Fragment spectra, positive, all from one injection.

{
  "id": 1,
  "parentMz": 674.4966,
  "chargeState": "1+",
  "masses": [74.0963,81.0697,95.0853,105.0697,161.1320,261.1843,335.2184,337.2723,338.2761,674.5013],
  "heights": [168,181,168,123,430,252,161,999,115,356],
  "ion": ["C4H12N+","C6H9+","C7H11+","C8H9+","C12H17+","C17H25O2+","","C21H37O3+","","C40H68NO7+ (precursor)"]
}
The ion is best explained as C40H68NO7+. tR 591 s.

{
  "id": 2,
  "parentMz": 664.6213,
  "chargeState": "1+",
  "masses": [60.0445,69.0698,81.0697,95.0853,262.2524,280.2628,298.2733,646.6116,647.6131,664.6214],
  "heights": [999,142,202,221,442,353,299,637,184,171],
  "ion": ["C2H6NO+","C5H9+","C6H9+","C7H11+","C18H32N+","C18H34NO+","C18H36NO2+","C42H80NO3+ loss of H2O","","C42H82NO4+ (precursor)"]
}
Likely formula C42H81NO4 ([M+H]+, ion C42H82NO4+). Confidence 0.91. tR 613 s.

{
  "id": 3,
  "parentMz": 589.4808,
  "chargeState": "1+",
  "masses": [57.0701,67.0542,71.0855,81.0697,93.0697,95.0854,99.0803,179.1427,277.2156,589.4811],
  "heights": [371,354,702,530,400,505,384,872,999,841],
  "ion": ["C4H9+","C5H7+","C5H11+","C6H9+","C7H9+","C7H11+","C6H11O+","C12H19O+","C18H29O2+","C37H65O5+ (precursor)"]
}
The ion is best explained as C37H65O5+. tR 617 s.

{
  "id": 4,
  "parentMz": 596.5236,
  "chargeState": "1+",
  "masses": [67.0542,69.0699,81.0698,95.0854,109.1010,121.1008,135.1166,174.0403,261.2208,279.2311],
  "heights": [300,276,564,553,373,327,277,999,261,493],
  "ion": ["C5H7+","C5H9+","C6H9+","C7H11+","C8H13+","","C10H15+","C6H8NO5+","C18H29O+","C18H31O2+"]
}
Composition C36H70NO5+; not identified further. Class: Fatty Acyls. Confidence 1.00. tR 621 s.

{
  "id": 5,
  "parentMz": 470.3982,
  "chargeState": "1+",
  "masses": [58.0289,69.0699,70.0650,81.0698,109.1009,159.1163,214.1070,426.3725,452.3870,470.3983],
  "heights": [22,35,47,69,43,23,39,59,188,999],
  "ion": ["C2H4NO+","C5H9+","C4H8N+","C6H9+","C8H13+","C12H15+","","C29H48NO+ loss of C2H4O","C31H50NO+ loss of H2O","C31H52NO2+ (precursor)"]
}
Composition C31H52NO2+; not identified further. Confidence 0.93. tR 633 s.

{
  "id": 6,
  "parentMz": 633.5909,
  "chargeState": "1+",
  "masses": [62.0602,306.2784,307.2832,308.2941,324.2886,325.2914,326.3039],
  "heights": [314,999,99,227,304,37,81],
  "ion": ["C2H8NO+","C20H36NO+","","C20H38NO+","C20H38NO2+","","C20H40NO2+"]
}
Ion formula probably C40H77N2O3+. Another ion of the same compound would help confirm this. Confidence 0.64. tR 684 s.

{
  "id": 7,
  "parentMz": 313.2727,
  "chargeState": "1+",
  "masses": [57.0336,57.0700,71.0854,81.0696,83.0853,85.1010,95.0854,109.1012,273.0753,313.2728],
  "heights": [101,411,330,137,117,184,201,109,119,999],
  "ion": ["C3H5O+","C4H9+","C5H11+","C6H9+","C6H11+","C6H13+","C7H11+","C8H13+","","C19H37O3+ (precursor)"]
}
Lipid MG 16:0 (C19H38O4, [M+H-H2O]+); chains and positions are not fixed. Confidence 0.90. tR 699 s.

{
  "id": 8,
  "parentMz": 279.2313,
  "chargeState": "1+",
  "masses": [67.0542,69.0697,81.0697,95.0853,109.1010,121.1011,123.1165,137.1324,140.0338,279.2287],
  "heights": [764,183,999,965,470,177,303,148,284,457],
  "ion": ["C5H7+","C5H9+","C6H9+","C7H11+","C8H13+","","C9H15+","C10H17+","","C18H31O2+ (precursor)"]
}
FA 18:2;O, C18H32O3, [M+H-H2O]+ (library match). Only the carbons, unsaturation and extra oxygens of the chain are known. Belongs to fatty acid. tR 708 s.

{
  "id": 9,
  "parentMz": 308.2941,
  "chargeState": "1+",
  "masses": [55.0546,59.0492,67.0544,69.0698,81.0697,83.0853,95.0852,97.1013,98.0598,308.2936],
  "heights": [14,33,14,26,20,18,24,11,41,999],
  "ion": ["C4H7+","C3H7O+","C5H7+","C5H9+","C6H9+","C6H11+","C7H11+","C7H13+","C5H8NO+","C20H38NO+ (precursor)"]
}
Composition C20H38NO+; not identified further. May be an in-source fragment. Confidence 0.99. tR 719 s.

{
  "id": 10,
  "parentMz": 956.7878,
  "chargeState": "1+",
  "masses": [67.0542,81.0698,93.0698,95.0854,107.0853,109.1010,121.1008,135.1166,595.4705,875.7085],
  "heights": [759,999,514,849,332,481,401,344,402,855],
  "ion": ["C5H7+","C6H9+","C7H9+","C7H11+","C8H11+","C8H13+","","C10H15+","C37H64NaO4+",""]
}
Composition C57H107NNaO8+; not identified further. Another ion of the same compound would help confirm this. Confidence 0.95. tR 722 s.

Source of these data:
Source: Alternaria
MS platform: Q Exactive
Time: 3 weeks
Method: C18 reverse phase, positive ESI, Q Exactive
Material: fungal culture extract
Extract: ethyl acetate
Dataset: Chemical and Genetic Fungal Diversity
Accession: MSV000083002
